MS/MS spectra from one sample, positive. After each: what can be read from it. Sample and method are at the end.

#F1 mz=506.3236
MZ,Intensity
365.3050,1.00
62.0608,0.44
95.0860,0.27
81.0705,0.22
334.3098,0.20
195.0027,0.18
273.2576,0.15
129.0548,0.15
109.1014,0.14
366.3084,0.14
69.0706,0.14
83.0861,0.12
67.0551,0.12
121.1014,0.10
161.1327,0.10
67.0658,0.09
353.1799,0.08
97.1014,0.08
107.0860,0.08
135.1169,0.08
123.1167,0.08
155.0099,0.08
lysophosphatidylethanolamine; LPE 20:2; C25H48NO7P; [M+H]+. The chain is known only by its carbons and double bonds. It comes off at 31.3 min.
Peak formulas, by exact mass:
- 365.3050 = C23H41O3+
- 273.2576 = C20H33+
- 161.1327 = C12H17+
- 155.0099 = C3H8O5P+
- 135.1169 = C10H15+
- 129.0548 = C6H9O3+
- 123.1167 = C9H15+
- 121.1014 = C9H13+
- 109.1014 = C8H13+
- 107.0860 = C8H11+
- 97.1014 = C7H13+
- 95.0860 = C7H11+
- 83.0861 = C6H11+
- 81.0705 = C6H9+
- 69.0706 = C5H9+
- 67.0551 = C5H7+
- 62.0608 = C2H8NO+

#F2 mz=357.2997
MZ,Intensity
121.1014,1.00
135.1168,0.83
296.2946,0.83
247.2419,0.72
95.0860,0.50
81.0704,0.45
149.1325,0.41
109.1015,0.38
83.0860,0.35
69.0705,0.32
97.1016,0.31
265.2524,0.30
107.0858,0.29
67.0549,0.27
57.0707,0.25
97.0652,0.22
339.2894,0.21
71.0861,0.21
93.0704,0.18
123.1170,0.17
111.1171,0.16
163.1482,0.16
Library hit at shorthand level: MG 18:1 | C21H40O4 | [M+H]+. Double-bond position and branching are not determined. Belongs to monoacylglycerol. It comes off at 31.4 min.
Peak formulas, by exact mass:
- 339.2894 = C21H39O3+ (loss of H2O)
- 265.2524 = C18H33O+ (loss of C3H8O3)
- 247.2419 = C18H31+
- 163.1482 = C12H19+
- 149.1325 = C11H17+
- 135.1168 = C10H15+
- 123.1170 = C9H15+
- 121.1014 = C9H13+
- 111.1171 = C8H15+
- 109.1015 = C8H13+
- 107.0858 = C8H11+
- 97.1016 = C7H13+
- 97.0652 = C6H9O+
- 95.0860 = C7H11+
- 93.0704 = C7H9+
- 83.0860 = C6H11+
- 81.0704 = C6H9+
- 71.0861 = C5H11+
- 69.0705 = C5H9+
- 67.0549 = C5H7+
- 57.0707 = C4H9+

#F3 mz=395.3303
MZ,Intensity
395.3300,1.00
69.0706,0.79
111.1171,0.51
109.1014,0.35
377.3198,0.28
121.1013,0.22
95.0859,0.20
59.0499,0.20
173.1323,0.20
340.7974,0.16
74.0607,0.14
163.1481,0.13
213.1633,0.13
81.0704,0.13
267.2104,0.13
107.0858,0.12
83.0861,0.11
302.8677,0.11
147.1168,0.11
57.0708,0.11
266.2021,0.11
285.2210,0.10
Tentative composition C28H43O+. Confidence 0.81. It comes off at 31.4 min.
Peak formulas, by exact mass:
- 395.3300 = C28H43O+ (precursor)
- 285.2210 = C20H29O+
- 173.1323 = C13H17+
- 163.1481 = C12H19+
- 147.1168 = C11H15+
- 121.1013 = C9H13+
- 111.1171 = C8H15+
- 109.1014 = C8H13+
- 107.0858 = C8H11+
- 95.0859 = C7H11+
- 83.0861 = C6H11+
- 81.0704 = C6H9+
- 69.0706 = C5H9+
- 59.0499 = C3H7O+
- 57.0708 = C4H9+

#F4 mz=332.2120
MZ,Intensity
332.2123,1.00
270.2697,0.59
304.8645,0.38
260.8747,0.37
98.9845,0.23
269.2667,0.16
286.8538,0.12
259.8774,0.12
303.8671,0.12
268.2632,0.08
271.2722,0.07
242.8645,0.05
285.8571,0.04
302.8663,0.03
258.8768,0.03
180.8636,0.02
Not annotated. It comes off at 31.4 min.

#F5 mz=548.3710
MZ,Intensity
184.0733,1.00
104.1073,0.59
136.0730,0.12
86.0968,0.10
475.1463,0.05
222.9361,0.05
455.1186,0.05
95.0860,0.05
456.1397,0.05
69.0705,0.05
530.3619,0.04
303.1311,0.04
Fragments are those of a lysophosphatidylcholine. Mass fits LPC 20:2, C28H54NO7P, as [M+H]+. It comes off at 31.3 min.
Peak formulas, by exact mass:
- 530.3619 = C28H53NO6P+ (loss of H2O)
- 184.0733 = C5H15NO4P+
- 104.1073 = C5H14NO+
- 95.0860 = C7H11+
- 86.0968 = C5H12N+
- 69.0705 = C5H9+

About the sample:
Organism or sample type: Bathymodiolus azoricus
Mass spectrometer: Q Exactive
Preparation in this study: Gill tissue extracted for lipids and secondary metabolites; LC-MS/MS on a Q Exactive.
Sample metadata: material: gill tissue
Project: Bathymodiolus comp
MassIVE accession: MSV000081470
